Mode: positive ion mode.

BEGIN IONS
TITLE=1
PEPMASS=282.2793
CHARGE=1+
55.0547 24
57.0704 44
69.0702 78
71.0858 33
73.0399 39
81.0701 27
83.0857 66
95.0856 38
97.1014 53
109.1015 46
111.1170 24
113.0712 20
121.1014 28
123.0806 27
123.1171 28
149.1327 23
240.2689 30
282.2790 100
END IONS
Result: Ion formula C18H36NO+; adduct and structure open. Confidence 1.00. RT = 4.7 min

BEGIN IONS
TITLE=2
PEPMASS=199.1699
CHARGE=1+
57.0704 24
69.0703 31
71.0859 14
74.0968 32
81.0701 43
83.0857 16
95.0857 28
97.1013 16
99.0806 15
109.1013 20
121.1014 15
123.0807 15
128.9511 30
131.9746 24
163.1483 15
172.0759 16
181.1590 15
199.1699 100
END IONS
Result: Ion formula C12H23O2+; adduct and structure open. Confidence 0.99. RT = 4.6 min

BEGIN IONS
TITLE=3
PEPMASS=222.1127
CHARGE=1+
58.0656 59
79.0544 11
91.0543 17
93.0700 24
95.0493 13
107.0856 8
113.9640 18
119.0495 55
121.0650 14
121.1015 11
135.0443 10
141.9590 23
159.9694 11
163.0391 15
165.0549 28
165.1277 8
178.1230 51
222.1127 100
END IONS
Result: Ion formula C12H16NO3+; adduct and structure open. Confidence 1.00. RT = 4.6 min

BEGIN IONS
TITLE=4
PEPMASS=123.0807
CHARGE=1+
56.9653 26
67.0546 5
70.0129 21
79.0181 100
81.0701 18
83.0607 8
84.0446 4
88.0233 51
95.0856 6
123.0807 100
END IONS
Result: C8H11O+; most likely C8H10O as [M+H]+. No structure assigned. Confidence 0.99. RT = 4.5 min

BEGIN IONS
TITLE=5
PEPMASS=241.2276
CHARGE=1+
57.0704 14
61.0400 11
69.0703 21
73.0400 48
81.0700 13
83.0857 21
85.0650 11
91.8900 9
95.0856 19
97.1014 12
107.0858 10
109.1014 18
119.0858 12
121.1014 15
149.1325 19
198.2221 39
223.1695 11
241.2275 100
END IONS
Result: Ion formula C14H29N2O+; adduct and structure open. Another ion of the same compound would help confirm this. Confidence 0.97. RT = 4.6 min
